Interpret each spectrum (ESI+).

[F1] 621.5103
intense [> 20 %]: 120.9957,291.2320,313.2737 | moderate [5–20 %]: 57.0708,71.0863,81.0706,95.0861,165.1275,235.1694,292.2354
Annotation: Ion C38H69O6+, likely [M+H]+ of C38H68O6; structure open. It comes off at 8.3 min.
Assigned peaks: m/z 57.0708 C4H9+; m/z 71.0863 C5H11+; m/z 81.0706 C6H9+; m/z 95.0861 C7H11+; m/z 165.1275 C11H17O+; m/z 235.1694 C15H23O2+; m/z 291.2320 C19H31O2+; m/z 313.2737 C19H37O3+

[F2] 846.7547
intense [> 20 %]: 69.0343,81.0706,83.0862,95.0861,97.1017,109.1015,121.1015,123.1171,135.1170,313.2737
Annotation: triacylglycerol; TG 50:3; C53H96O6; [M+NH4]+. It comes off at 10.9 min.
Assigned peaks: m/z 69.0343 C4H5O+; m/z 81.0706 C6H9+; m/z 83.0862 C6H11+; m/z 95.0861 C7H11+; m/z 97.1017 C7H13+; m/z 109.1015 C8H13+; m/z 121.1015 C9H13+; m/z 135.1170 C10H15+; m/z 313.2737 C19H37O3+

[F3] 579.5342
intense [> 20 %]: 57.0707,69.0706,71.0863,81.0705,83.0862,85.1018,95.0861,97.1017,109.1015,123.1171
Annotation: The ion is C37H71O4+. Likely class: Glycerolipids. It comes off at 9.1 min.
Assigned peaks: m/z 57.0707 C4H9+; m/z 69.0706 C5H9+; m/z 71.0863 C5H11+; m/z 81.0705 C6H9+; m/z 83.0862 C6H11+; m/z 85.1018 C6H13+; m/z 95.0861 C7H11+; m/z 97.1017 C7H13+; m/z 109.1015 C8H13+

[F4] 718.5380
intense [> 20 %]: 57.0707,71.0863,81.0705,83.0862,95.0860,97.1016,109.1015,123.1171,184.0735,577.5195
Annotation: The ion is C39H77NO8P+. Likely class: Glycerophospholipids. It comes off at 8.3 min.
Assigned peaks: m/z 57.0707 C4H9+; m/z 71.0863 C5H11+; m/z 81.0705 C6H9+; m/z 83.0862 C6H11+; m/z 95.0860 C7H11+; m/z 97.1016 C7H13+; m/z 109.1015 C8H13+; m/z 184.0735 C5H15NO4P+; m/z 577.5195 C37H69O4+

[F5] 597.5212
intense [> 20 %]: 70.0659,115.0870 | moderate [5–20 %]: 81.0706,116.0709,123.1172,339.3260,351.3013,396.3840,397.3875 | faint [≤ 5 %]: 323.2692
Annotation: Ion C35H69N2O5+, likely [M+H]+ of C35H68N2O5; structure open. Likely class: Carboxylic acids and derivatives. It comes off at 7.7 min.
Possible structures for C35H68N2O5 [M+H]+ (probability): 0.14 CCCCCCCCCCCCCCCC(=O)OC(CCCCCC)CCCCCCC(=O)NC(CCCN)C(=O)O; 0.07 CCCCCCCCCCCCCC(=O)OC(CCCCCCCCCCCCC)CC(=O)NC(CCCN)C(=O)O (in silico); 0.05 5-amino-2-(9-decanoyloxyicosanoylamino)pentanoic acid, CCCCCCCCCCCC(CCCCCCCC(=O)NC(CCCN)C(=O)O)OC(=O)CCCCCCCCC; 0.74 other
Assigned peaks: m/z 70.0659 C4H8N+; m/z 81.0706 C6H9+; m/z 115.0870 C5H11N2O+; m/z 116.0709 C5H10NO2+; m/z 323.2692 C19H35N2O2+; m/z 339.3260 C22H43O2+; m/z 351.3013 C21H39N2O2+; m/z 396.3840 C25H50NO2+

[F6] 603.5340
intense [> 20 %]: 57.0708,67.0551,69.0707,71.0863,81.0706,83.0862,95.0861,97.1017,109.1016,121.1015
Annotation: The ion is C37H72NaO4+. Another ion of the same compound would help confirm this. It comes off at 8.8 min.
Assigned peaks: m/z 57.0708 C4H9+; m/z 67.0551 C5H7+; m/z 69.0707 C5H9+; m/z 71.0863 C5H11+; m/z 81.0706 C6H9+; m/z 83.0862 C6H11+; m/z 95.0861 C7H11+; m/z 97.1017 C7H13+; m/z 109.1016 C8H13+; m/z 121.1015 C9H13+

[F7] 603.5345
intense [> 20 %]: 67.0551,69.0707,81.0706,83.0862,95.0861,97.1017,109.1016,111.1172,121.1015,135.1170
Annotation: The ion is C39H71O4+. Likely class: Glycerolipids. It comes off at 7.9 min.
Assigned peaks: m/z 67.0551 C5H7+; m/z 69.0707 C5H9+; m/z 81.0706 C6H9+; m/z 83.0862 C6H11+; m/z 95.0861 C7H11+; m/z 97.1017 C7H13+; m/z 109.1016 C8H13+; m/z 111.1172 C8H15+; m/z 121.1015 C9H13+; m/z 135.1170 C10H15+

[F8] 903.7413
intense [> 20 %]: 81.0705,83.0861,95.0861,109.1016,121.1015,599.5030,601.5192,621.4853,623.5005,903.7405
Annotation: Ion C57H100NaO6+, likely [M+Na]+ of C57H100O6; structure open. Likely class: Glycerolipids. It comes off at 10.7 min.
Assigned peaks: m/z 81.0705 C6H9+; m/z 83.0861 C6H11+; m/z 95.0861 C7H11+; m/z 109.1016 C8H13+; m/z 121.1015 C9H13+; m/z 621.4853 C39H66NaO4+; m/z 903.7405 C57H100NaO6+ (precursor)

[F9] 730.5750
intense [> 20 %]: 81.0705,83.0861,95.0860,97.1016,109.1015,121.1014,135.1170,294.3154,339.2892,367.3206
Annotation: The ion is C41H81NO7P+. It comes off at 8.8 min.
Assigned peaks: m/z 81.0705 C6H9+; m/z 83.0861 C6H11+; m/z 95.0860 C7H11+; m/z 97.1016 C7H13+; m/z 109.1015 C8H13+; m/z 121.1014 C9H13+; m/z 135.1170 C10H15+; m/z 294.3154 C20H40N+; m/z 339.2892 C21H39O3+; m/z 367.3206 C23H43O3+

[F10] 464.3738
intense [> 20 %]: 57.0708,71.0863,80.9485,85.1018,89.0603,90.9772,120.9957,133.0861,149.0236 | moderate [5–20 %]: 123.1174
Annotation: The ion is C28H50NO4+. It comes off at 6.7 min.
Assigned peaks: m/z 57.0708 C4H9+; m/z 71.0863 C5H11+; m/z 85.1018 C6H13+; m/z 149.0236 C8H5O3+

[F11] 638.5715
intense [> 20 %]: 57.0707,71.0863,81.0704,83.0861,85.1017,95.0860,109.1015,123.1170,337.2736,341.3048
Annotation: The ion is C39H76NO5+. Likely class: Glycerolipids. It comes off at 8.9 min.
Assigned peaks: m/z 57.0707 C4H9+; m/z 71.0863 C5H11+; m/z 81.0704 C6H9+; m/z 83.0861 C6H11+; m/z 85.1017 C6H13+; m/z 95.0860 C7H11+; m/z 109.1015 C8H13+; m/z 337.2736 C21H37O3+; m/z 341.3048 C21H41O3+

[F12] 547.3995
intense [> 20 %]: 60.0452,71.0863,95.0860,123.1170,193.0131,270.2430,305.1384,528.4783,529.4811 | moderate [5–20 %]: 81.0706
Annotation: Ion C33H55O6+, likely [M+H]+ of C33H54O6; structure open. It comes off at 7.8 min.
Possible structures for C33H54O6 [M+H]+ (probability): 0.13 Tris(2-ethylhexyl)trimellitate, CCCCC(CC)COC(=O)c1ccc(C(=O)OCC(CC)CCCC)c(C(=O)OCC(CC)CCCC)c1; 0.12 trioctyl benzene-1,2,4-tricarboxylate, CCCCCCCCOC(=O)c1ccc(C(=O)OCCCCCCCC)c(C(=O)OCCCCCCCC)c1; 0.06 tris(6-methylheptyl) benzene-1,2,4-tricarboxylate, CC(C)CCCCCOC(=O)c1ccc(C(=O)OCCCCCC(C)C)c(C(=O)OCCCCCC(C)C)c1; 0.69 other
Assigned peaks: m/z 71.0863 C5H11+; m/z 81.0706 C6H9+; m/z 95.0860 C7H11+; m/z 193.0131 C9H5O5+; m/z 305.1384 C17H21O5+

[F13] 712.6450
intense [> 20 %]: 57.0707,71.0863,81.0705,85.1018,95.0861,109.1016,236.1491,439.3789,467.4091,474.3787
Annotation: The ion is C43H86NO6+. Likely class: Glycerolipids. It comes off at 9.9 min.
Assigned peaks: m/z 57.0707 C4H9+; m/z 71.0863 C5H11+; m/z 81.0705 C6H9+; m/z 85.1018 C6H13+; m/z 95.0861 C7H11+; m/z 109.1016 C8H13+; m/z 236.1491 C10H22NO5+; m/z 439.3789 C27H51O4+; m/z 467.4091 C29H55O4+; m/z 474.3787 C26H52NO6+

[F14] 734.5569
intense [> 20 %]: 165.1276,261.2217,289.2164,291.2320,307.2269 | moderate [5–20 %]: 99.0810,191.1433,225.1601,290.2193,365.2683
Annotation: Ion C43H76NO8+, likely [M+NH4]+ of C43H72O8; structure open. Likely class: Fatty Acyls. It comes off at 6.4 min.
Possible structures for C43H72O8 [M+NH4]+ (probability): 0.07 CCCCCc1cc(C)c(CCCCCCCCC(=O)OCC(CO)OC(=O)CCCCCCCCCCc2oc(CCCCCO)cc2C)o1 (in silico); 0.06 CCCCCc1cc(C)c(CCCCCCCCC(=O)OC(CO)COC(=O)CCCCCCCCCCc2oc(CCCCCO)cc2C)o1 (in silico); 0.87 other
Assigned peaks: m/z 99.0810 C6H11O+; m/z 165.1276 C11H17O+; m/z 191.1433 C13H19O+; m/z 261.2217 C18H29O+; m/z 289.2164 C19H29O2+; m/z 291.2320 C19H31O2+; m/z 307.2269 C19H31O3+

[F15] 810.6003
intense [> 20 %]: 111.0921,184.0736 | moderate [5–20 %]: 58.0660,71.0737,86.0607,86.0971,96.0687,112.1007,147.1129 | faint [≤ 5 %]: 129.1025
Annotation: Fragments are those of a phosphatidylcholine. Mass fits PC 38:4, C46H84NO8P, as [M+H]+. Only the total of carbons and double bonds is known. It comes off at 8.1 min.
Assigned peaks: m/z 58.0660 C3H8N+; m/z 86.0607 C4H8NO+; m/z 86.0971 C5H12N+; m/z 184.0736 C5H15NO4P+

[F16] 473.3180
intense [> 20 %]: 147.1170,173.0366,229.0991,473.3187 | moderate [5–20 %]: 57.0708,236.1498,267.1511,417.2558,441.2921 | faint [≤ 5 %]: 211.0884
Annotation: Ion C29H46O3P+, likely [M+H]+ of C29H45O3P; structure open. Likely class: Benzene and substituted derivatives. It comes off at 7.9 min.
Possible structures for C29H45O3P [M+H]+ (probability): 0.30 bis(2,4-ditert-butylphenyl) methyl phosphite, COP(Oc1ccc(C(C)(C)C)cc1C(C)(C)C)Oc1ccc(C(C)(C)C)cc1C(C)(C)C; 0.08 bis(2-butan-2-yl-4-butylphenyl) methyl phosphite, CCCCc1ccc(OP(OC)Oc2ccc(CCCC)cc2C(C)CC)c(C(C)CC)c1; 0.07 CC(C)(C)c1ccc(OP(C)(=O)Oc2ccc(C(C)(C)C)cc2C(C)(C)C)c(C(C)(C)C)c1; 0.05 bis[4-tert-butyl-2-(2-methylpropyl)phenyl] methyl phosphite, COP(Oc1ccc(C(C)(C)C)cc1CC(C)C)Oc1ccc(C(C)(C)C)cc1CC(C)C; 0.50 other
Assigned peaks: m/z 57.0708 C4H9+; m/z 147.1170 C11H15+; m/z 173.0366 C7H10O3P+; m/z 229.0991 C11H18O3P+; m/z 417.2558 C25H38O3P+ loss of C4H8; m/z 473.3187 C29H46O3P+ (precursor)

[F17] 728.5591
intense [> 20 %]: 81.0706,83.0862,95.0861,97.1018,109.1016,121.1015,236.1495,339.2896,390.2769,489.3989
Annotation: The ion is C41H79NO7P+. Likely class: Glycerophospholipids. It comes off at 8.5 min.
Assigned peaks: m/z 81.0706 C6H9+; m/z 83.0862 C6H11+; m/z 95.0861 C7H11+; m/z 97.1018 C7H13+; m/z 109.1016 C8H13+; m/z 121.1015 C9H13+; m/z 339.2896 C21H39O3+; m/z 390.2769 C20H41NO4P+

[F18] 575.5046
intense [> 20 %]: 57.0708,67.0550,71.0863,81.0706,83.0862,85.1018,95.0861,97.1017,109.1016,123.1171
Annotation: The ion is C37H67O4+. Likely class: Glycerolipids. It comes off at 8.5 min.
Assigned peaks: m/z 57.0708 C4H9+; m/z 67.0550 C5H7+; m/z 71.0863 C5H11+; m/z 81.0706 C6H9+; m/z 83.0862 C6H11+; m/z 85.1018 C6H13+; m/z 95.0861 C7H11+; m/z 97.1017 C7H13+; m/z 109.1016 C8H13+

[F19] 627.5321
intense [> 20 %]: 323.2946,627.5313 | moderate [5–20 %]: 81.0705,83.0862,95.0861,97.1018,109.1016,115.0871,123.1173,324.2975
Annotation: Ion C39H72NaO4+, likely [M+Na]+ of C39H72O4; structure open. Likely class: Fatty Acyls. It comes off at 9.4 min.
Possible structures for C39H72O4 [M+Na]+ (probability): 0.30 2-[(Z)-octadec-9-enoyl]oxypropyl (Z)-octadec-9-enoate, CCCCCCCCC=CCCCCCCCC(=O)OCC(C)OC(=O)CCCCCCCC=CCCCCCCCC; 0.19 3-[(Z)-octadec-9-enoyl]oxypropyl (Z)-octadec-9-enoate, CCCCCCCCC=CCCCCCCCC(=O)OCCCOC(=O)CCCCCCCC=CCCCCCCCC; 0.51 other
Assigned peaks: m/z 81.0705 C6H9+; m/z 83.0862 C6H11+; m/z 95.0861 C7H11+; m/z 97.1018 C7H13+; m/z 109.1016 C8H13+; m/z 323.2946 C21H39O2+; m/z 627.5313 C39H72NaO4+ (precursor)

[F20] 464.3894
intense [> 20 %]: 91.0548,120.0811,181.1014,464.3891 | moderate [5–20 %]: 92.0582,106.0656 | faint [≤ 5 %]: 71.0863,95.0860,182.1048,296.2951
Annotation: Ion C32H50NO+, likely [M+H]+ of C32H49NO; structure open. It comes off at 7.7 min.
Possible structures for C32H49NO [M+H]+ (probability): 0.47 N,N-dibenzyloctadecanamide, CCCCCCCCCCCCCCCCCC(=O)N(Cc1ccccc1)Cc1ccccc1; 0.03 N,N-dibenzyl-1-[(2R,3R)-3-pentadecyloxiran-2-yl]methanamine, CCCCCCCCCCCCCCCC1OC1CN(Cc1ccccc1)Cc1ccccc1; 0.50 other
Assigned peaks: m/z 91.0548 C7H7+; m/z 106.0656 C7H8N+; m/z 120.0811 C8H10N+; m/z 181.1014 C14H13+; m/z 464.3891 C32H50NO+ (precursor)

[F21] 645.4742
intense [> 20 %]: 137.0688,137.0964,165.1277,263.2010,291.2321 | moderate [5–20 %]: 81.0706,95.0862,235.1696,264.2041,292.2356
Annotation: Ion C39H65O7+, likely [M+H]+ of C39H64O7; structure open. It comes off at 7.5 min.
Assigned peaks: m/z 81.0706 C6H9+; m/z 95.0862 C7H11+; m/z 137.0964 C9H13O+; m/z 165.1277 C11H17O+; m/z 235.1696 C15H23O2+; m/z 263.2010 C17H27O2+; m/z 291.2321 C19H31O2+

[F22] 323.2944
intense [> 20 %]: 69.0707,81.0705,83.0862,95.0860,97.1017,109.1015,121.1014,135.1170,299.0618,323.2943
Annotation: The ion is C21H39O2+. Possibly formed in the source. It comes off at 9.4 min.
Assigned peaks: m/z 69.0707 C5H9+; m/z 81.0705 C6H9+; m/z 83.0862 C6H11+; m/z 95.0860 C7H11+; m/z 97.1017 C7H13+; m/z 109.1015 C8H13+; m/z 121.1014 C9H13+; m/z 135.1170 C10H15+; m/z 323.2943 C21H39O2+ (precursor)

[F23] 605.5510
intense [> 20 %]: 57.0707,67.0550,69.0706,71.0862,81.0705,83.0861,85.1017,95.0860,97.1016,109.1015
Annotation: The ion is C39H73O4+. Likely class: Glycerolipids. It comes off at 9.1 min.
Assigned peaks: m/z 57.0707 C4H9+; m/z 67.0550 C5H7+; m/z 69.0706 C5H9+; m/z 71.0862 C5H11+; m/z 81.0705 C6H9+; m/z 83.0861 C6H11+; m/z 85.1017 C6H13+; m/z 95.0860 C7H11+; m/z 97.1016 C7H13+; m/z 109.1015 C8H13+

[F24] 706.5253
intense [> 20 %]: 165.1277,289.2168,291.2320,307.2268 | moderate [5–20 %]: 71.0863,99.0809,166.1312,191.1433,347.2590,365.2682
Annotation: Ion C41H72NO8+, likely [M+NH4]+ of C41H68O8; structure open. Likely class: Fatty Acyls. It comes off at 6.4 min.
Assigned peaks: m/z 71.0863 C5H11+; m/z 99.0809 C6H11O+; m/z 165.1277 C11H17O+; m/z 191.1433 C13H19O+; m/z 289.2168 C19H29O2+; m/z 291.2320 C19H31O2+; m/z 307.2268 C19H31O3+; m/z 347.2590 C22H35O3+

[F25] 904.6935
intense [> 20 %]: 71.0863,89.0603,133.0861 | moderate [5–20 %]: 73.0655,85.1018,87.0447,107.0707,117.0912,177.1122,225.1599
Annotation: Ion C46H98NO15+, likely [M+NH4]+ of C46H94O15; structure open. Likely class: Organooxygen compounds. It comes off at 6.7 min.
Possible structures for C46H94O15 [M+NH4]+ (probability): 0.49 CCCCCCCCCCCCCCCCCCOCCOCCOCCOCCOCCOCCOCCOCCOCCOCCOCCOCCOCCOCCO; 0.51 other
Assigned peaks: m/z 71.0863 C5H11+; m/z 73.0655 C4H9O+; m/z 85.1018 C6H13+; m/z 87.0447 C4H7O2+; m/z 89.0603 C4H9O2+; m/z 107.0707 C4H11O3+; m/z 117.0912 C6H13O2+; m/z 133.0861 C6H13O3+; m/z 177.1122 C8H17O4+

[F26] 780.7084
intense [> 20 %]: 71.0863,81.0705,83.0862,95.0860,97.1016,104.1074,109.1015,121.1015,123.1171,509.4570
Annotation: The ion is C48H94NO6+. Likely class: Glycerolipids. It comes off at 10.5 min.
Assigned peaks: m/z 71.0863 C5H11+; m/z 81.0705 C6H9+; m/z 83.0862 C6H11+; m/z 95.0860 C7H11+; m/z 97.1016 C7H13+; m/z 109.1015 C8H13+; m/z 121.1015 C9H13+; m/z 509.4570 C32H61O4+

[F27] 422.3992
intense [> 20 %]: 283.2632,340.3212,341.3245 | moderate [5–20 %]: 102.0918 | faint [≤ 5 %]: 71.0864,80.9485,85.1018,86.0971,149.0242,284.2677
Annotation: The ion is C27H52NO2+. It comes off at 6.8 min.
Assigned peaks: m/z 71.0864 C5H11+; m/z 102.0918 C5H12NO+; m/z 283.2632 C18H35O2+; m/z 340.3212 C21H42NO2+ loss of C6H10

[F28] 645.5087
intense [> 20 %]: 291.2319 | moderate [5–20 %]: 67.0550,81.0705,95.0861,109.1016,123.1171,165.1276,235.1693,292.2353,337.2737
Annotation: Ion C40H69O6+, likely [M+H]+ of C40H68O6; structure open. It comes off at 8.0 min.
Assigned peaks: m/z 67.0550 C5H7+; m/z 81.0705 C6H9+; m/z 95.0861 C7H11+; m/z 109.1016 C8H13+; m/z 165.1276 C11H17O+; m/z 235.1693 C15H23O2+; m/z 291.2319 C19H31O2+; m/z 337.2737 C21H37O3+

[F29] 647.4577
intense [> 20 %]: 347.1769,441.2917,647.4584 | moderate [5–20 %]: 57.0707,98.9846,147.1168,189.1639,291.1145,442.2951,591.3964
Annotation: Ion C42H64O3P+, likely [M+H]+ of C42H63O3P; structure open. It comes off at 9.8 min.
Possible structures for C42H63O3P [M+H]+ (probability): 0.30 Irgafos 168, CC(C)(C)c1ccc(OP(Oc2ccc(C(C)(C)C)cc2C(C)(C)C)Oc2ccc(C(C)(C)C)cc2C(C)(C)C)c(C(C)(C)C)c1; 0.15 tris(3,5-ditert-butylphenyl) phosphite, CC(C)(C)c1cc(OP(Oc2cc(C(C)(C)C)cc(C(C)(C)C)c2)Oc2cc(C(C)(C)C)cc(C(C)(C)C)c2)cc(C(C)(C)C)c1; 0.03 tris(2,5-ditert-butylphenyl) phosphite, CC(C)(C)c1ccc(C(C)(C)C)c(OP(Oc2cc(C(C)(C)C)ccc2C(C)(C)C)Oc2cc(C(C)(C)C)ccc2C(C)(C)C)c1; 0.52 other
Assigned peaks: m/z 57.0707 C4H9+; m/z 147.1168 C11H15+; m/z 189.1639 C14H21+; m/z 291.1145 C16H20O3P+; m/z 347.1769 C20H28O3P+; m/z 591.3964 C38H56O3P+ loss of C4H8; m/z 647.4584 C42H64O3P+ (precursor)

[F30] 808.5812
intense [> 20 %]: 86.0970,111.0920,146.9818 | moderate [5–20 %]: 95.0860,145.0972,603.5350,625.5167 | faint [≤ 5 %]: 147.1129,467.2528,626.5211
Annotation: [M+Na]+ of C44H84NO8P. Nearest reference: PC 36:2; the fit is partial. It comes off at 8.2 min.
Assigned peaks: m/z 86.0970 C5H12N+; m/z 95.0860 C7H11+; m/z 146.9818 C2H5NaO4P+

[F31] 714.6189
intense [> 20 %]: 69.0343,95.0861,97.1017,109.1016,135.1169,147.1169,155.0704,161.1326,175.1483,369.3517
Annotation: The ion is C49H80NO2+. Likely class: Steroids and steroid derivatives. It comes off at 10.9 min.
Assigned peaks: m/z 69.0343 C4H5O+; m/z 95.0861 C7H11+; m/z 97.1017 C7H13+; m/z 109.1016 C8H13+; m/z 135.1169 C10H15+; m/z 147.1169 C11H15+; m/z 161.1326 C12H17+; m/z 175.1483 C13H19+; m/z 369.3517 C27H45+

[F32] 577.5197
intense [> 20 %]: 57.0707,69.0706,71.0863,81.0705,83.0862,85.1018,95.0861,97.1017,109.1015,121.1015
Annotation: The ion is C37H69O4+. Likely class: Glycerolipids. It comes off at 8.8 min.
Assigned peaks: m/z 57.0707 C4H9+; m/z 69.0706 C5H9+; m/z 71.0863 C5H11+; m/z 81.0705 C6H9+; m/z 83.0862 C6H11+; m/z 85.1018 C6H13+; m/z 95.0861 C7H11+; m/z 97.1017 C7H13+; m/z 109.1015 C8H13+; m/z 121.1015 C9H13+

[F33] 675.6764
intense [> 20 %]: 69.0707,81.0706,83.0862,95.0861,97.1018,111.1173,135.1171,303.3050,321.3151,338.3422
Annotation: The ion is C44H87N2O2+. Likely class: Fatty Acyls. It comes off at 6.9 min.
Assigned peaks: m/z 69.0707 C5H9+; m/z 81.0706 C6H9+; m/z 83.0862 C6H11+; m/z 95.0861 C7H11+; m/z 97.1018 C7H13+; m/z 111.1173 C8H15+; m/z 135.1171 C10H15+; m/z 303.3050 C22H39+; m/z 321.3151 C22H41O+; m/z 338.3422 C22H44NO+

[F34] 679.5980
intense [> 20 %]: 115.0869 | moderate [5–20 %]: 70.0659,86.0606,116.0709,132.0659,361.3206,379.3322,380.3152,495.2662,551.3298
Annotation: Ion C41H79N2O5+, likely [M+H]+ of C41H78N2O5; structure open. Likely class: Carboxylic acids and derivatives. It comes off at 8.3 min.
Possible structures for C41H78N2O5 [M+H]+ (probability): 0.08 CCCCCCCCC=CCCCCCCCC(=O)OC(CCCCCCCCC)CCCCCCCC(=O)NC(CCCN)C(=O)O; 0.08 CCCCCCCCC=CCCCCCCCC(=O)OC(CCCCCCCCCCCCCCC)CC(=O)NC(CCCN)C(=O)O (in silico); 0.04 CCCCCCCCC=CCCCCCCCC(=O)OC(CCCCCC)CCCCCCCCCCC(=O)NC(CCCN)C(=O)O (in silico); 0.03 CCCCCCCCCCC=CCCCC(CCCCCCCC(=O)NC(CCCN)C(=O)O)OC(=O)CCCCCCCCCCC; 0.77 other
Assigned peaks: m/z 70.0659 C4H8N+; m/z 86.0606 C4H8NO+; m/z 115.0869 C5H11N2O+; m/z 116.0709 C5H10NO2+; m/z 132.0659 C5H10NO3+; m/z 379.3322 C23H43N2O2+

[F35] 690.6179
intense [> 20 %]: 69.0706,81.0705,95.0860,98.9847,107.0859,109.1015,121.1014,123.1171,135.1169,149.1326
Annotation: Precursor ion composition C47H80NO2+; no structure assigned. It comes off at 9.7 min.
Assigned peaks: m/z 69.0706 C5H9+; m/z 81.0705 C6H9+; m/z 95.0860 C7H11+; m/z 107.0859 C8H11+; m/z 109.1015 C8H13+; m/z 121.1014 C9H13+; m/z 135.1169 C10H15+; m/z 149.1326 C11H17+

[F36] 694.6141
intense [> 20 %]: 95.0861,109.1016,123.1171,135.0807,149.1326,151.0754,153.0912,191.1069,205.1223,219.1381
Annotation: Ion C46H80NO3+, likely [M+NH4]+ of C46H76O3; structure open. Likely class: Prenol lipids. It comes off at 10.5 min.
Possible structures for C46H76O3 [M+NH4]+ (probability): 0.11 CCCCCCCCCCCCCCCCCC(=O)Oc1cc2c(c(C)c1C)OC(C)(CCC=C(C)CCC=C(C)CCC=C(C)C)CC2 (in silico); 0.89 other
Assigned peaks: m/z 95.0861 C7H11+; m/z 109.1016 C8H13+; m/z 135.0807 C9H11O+; m/z 149.1326 C11H17+; m/z 151.0754 C9H11O2+; m/z 153.0912 C9H13O2+; m/z 191.1069 C12H15O2+; m/z 205.1223 C13H17O2+; m/z 219.1381 C14H19O2+

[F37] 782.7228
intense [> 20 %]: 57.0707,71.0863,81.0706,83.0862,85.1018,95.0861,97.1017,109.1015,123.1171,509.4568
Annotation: The ion is C48H96NO6+. Likely class: Glycerolipids. It comes off at 10.9 min.
Assigned peaks: m/z 57.0707 C4H9+; m/z 71.0863 C5H11+; m/z 81.0706 C6H9+; m/z 83.0862 C6H11+; m/z 85.1018 C6H13+; m/z 95.0861 C7H11+; m/z 97.1017 C7H13+; m/z 109.1015 C8H13+; m/z 509.4568 C32H61O4+

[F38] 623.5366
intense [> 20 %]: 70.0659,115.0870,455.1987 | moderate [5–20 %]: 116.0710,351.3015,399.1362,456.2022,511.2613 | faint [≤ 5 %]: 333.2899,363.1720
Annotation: Ion C37H71N2O5+, likely [M+H]+ of C37H70N2O5; structure open. Likely class: Carboxylic acids and derivatives. It comes off at 7.7 min.
Possible structures for C37H70N2O5 [M+H]+ (probability): 0.12 CCCCCCC=CCCCCCCCC(=O)OC(CCCCCCCCCCCCC)CC(=O)NC(CCCN)C(=O)O (in silico); 0.10 CCCCCCC=CCCCCCCCC(=O)OC(CCCCCCCC)CCCCCCC(=O)NC(CCCN)C(=O)O; 0.03 CCCCCCC=CCCCCCCCC(=O)OC(CCCCCCC)CCCCCCCC(=O)NC(CCCN)C(=O)O (in silico); 0.75 other
Assigned peaks: m/z 70.0659 C4H8N+; m/z 115.0870 C5H11N2O+; m/z 116.0710 C5H10NO2+; m/z 333.2899 C21H37N2O+; m/z 351.3015 C21H39N2O2+

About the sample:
Source: Mus musculus
Instrument: Q Exactive Plus
Study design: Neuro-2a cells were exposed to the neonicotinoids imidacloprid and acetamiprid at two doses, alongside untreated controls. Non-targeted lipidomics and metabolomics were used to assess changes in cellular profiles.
Sample: strain: Neuro-2a; treatment: acetamiprid; material: cells
Dataset: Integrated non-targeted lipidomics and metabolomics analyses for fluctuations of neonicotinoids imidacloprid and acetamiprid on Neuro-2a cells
